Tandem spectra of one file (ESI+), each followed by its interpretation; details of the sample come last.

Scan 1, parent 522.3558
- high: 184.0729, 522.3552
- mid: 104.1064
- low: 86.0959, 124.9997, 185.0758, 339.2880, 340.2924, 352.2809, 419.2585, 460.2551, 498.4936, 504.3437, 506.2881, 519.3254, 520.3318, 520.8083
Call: Lipid: LPC 18:1 (C26H52NO7P, [M+H]+). Eluted at 4.7 min.
Peak assignments: m/z 104.1064 C5H14NO+; m/z 124.9997 C2H6O4P+; m/z 184.0729 C5H15NO4P+; m/z 339.2880 C21H39O3+ loss of C5H14NO4P; m/z 504.3437 C26H51NO6P+ loss of H2O; m/z 522.3552 precursor

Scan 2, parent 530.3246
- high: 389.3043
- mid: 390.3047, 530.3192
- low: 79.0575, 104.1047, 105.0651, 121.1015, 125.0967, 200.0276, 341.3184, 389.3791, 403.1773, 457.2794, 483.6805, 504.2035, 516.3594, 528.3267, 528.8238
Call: Fragments are those of a lysophosphatidylethanolamine. Mass fits LPE 22:4, C27H48NO7P, as [M+H]+. Eluted at 4.7 min.
Peak assignments: m/z 121.1015 C9H13+; m/z 389.3043 C25H41O3+ loss of C2H8NO4P; m/z 530.3192 precursor

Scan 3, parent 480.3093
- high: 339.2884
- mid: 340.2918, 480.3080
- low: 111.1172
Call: Level 3: LPE 18:1 | C23H46NO7P | [M+H]+. Eluted at 4.5 min.
Peak assignments: m/z 339.2884 C21H39O3+ loss of C2H8NO4P; m/z 480.3080 precursor

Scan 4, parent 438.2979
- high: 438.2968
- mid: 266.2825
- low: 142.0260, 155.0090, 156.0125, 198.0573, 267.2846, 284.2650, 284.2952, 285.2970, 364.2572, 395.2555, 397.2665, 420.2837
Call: [M+H]+ of C21H44NO6P. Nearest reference: LPE O-16:1; the fit is partial. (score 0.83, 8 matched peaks). Eluted at 4.6 min.
Peak assignments: m/z 142.0260 C2H9NO4P+; m/z 155.0090 C3H8O5P+; m/z 266.2825 C18H36N+ loss of C3H9O6P; m/z 284.2952 C18H38NO+ loss of C3H7O5P; m/z 364.2572 C18H39NO4P+ loss of C3H6O2; m/z 420.2837 C21H43NO5P+ loss of H2O; m/z 438.2968 precursor

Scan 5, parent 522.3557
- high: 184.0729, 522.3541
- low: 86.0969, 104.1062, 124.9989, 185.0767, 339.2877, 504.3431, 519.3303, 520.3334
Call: lysophosphatidylcholine; LPC 18:1; C26H52NO7P; [M+H]+. Eluted at 4.5 min.
Peak assignments: m/z 124.9989 C2H6O4P+; m/z 184.0729 C5H15NO4P+; m/z 339.2877 C21H39O3+ loss of C5H14NO4P; m/z 522.3541 precursor

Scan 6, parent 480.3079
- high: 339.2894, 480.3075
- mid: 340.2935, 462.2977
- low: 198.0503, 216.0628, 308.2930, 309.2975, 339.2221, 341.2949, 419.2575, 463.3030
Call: Fragments are those of a lysophosphatidylethanolamine. Mass fits LPE 18:1, C23H46NO7P, as [M+H]+. Double-bond position and branching are not determined. Eluted at 4.6 min.
Peak assignments: m/z 216.0628 C5H15NO6P+; m/z 308.2930 C20H38NO+ loss of C3H9O6P; m/z 339.2894 C21H39O3+ loss of C2H8NO4P; m/z 462.2977 C23H45NO6P+ loss of H2O; m/z 480.3075 precursor

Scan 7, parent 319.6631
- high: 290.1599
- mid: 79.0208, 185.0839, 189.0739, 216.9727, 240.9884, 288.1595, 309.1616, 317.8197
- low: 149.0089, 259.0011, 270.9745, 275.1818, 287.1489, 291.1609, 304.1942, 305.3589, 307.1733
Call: Unassigned. Eluted at 4.7 min.

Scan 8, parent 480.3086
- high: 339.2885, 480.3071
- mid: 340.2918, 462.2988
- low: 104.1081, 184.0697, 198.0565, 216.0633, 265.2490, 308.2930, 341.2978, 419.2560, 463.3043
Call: lysophosphatidylethanolamine; LPE 18:1; C23H46NO7P; [M+H]+. Double-bond position and branching are not determined. Eluted at 4.7 min.
Peak assignments: m/z 308.2930 C20H38NO+ loss of C3H9O6P; m/z 339.2885 C21H39O3+ loss of C2H8NO4P; m/z 419.2560 C21H40O6P+ loss of C2H7NO; m/z 462.2988 C23H45NO6P+ loss of H2O; m/z 480.3071 precursor

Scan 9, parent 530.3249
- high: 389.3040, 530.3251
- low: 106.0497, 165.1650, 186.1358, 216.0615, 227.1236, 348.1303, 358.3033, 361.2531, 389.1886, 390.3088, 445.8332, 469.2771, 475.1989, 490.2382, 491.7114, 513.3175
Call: LPE 22:4, C27H48NO7P, [M+H]+; lysophosphatidylethanolamine by its class-specific fragments. Eluted at 4.8 min.
Peak assignments: m/z 106.0497 C3H8NO3+; m/z 216.0615 C5H15NO6P+; m/z 348.1303 C15H25O7P+•; m/z 361.2531 C26H33O+ loss of CH16NO6P; m/z 389.3040 C25H41O3+ loss of C2H8NO4P; m/z 530.3251 precursor

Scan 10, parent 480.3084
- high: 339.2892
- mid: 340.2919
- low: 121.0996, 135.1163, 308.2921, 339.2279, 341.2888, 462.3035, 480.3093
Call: Fragments are those of a lysophosphatidylethanolamine. Mass fits LPE 18:1, C23H46NO7P, as [M+H]+. Eluted at 4.5 min.
Peak assignments: m/z 339.2892 C21H39O3+ loss of C2H8NO4P; m/z 480.3093 precursor

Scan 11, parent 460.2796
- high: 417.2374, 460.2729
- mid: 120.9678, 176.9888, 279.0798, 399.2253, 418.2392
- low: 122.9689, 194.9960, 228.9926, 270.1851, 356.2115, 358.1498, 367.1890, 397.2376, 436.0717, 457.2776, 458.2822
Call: Unassigned. Eluted at 4.6 min.

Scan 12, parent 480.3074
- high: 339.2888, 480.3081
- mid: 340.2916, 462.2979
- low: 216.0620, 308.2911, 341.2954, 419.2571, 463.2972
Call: Fragments are those of a lysophosphatidylethanolamine. Mass fits LPE 18:1, C23H46NO7P, as [M+H]+. Eluted at 4.6 min.
Peak assignments: m/z 216.0620 C5H15NO6P+; m/z 339.2888 C21H39O3+ loss of C2H8NO4P; m/z 419.2571 C21H40O6P+ loss of C2H7NO; m/z 462.2979 C23H45NO6P+ loss of H2O; m/z 480.3081 precursor

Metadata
Organism or sample type: Mus musculus
Acquired on: maXis
Sample: health: autism spectrum disorder model
Title: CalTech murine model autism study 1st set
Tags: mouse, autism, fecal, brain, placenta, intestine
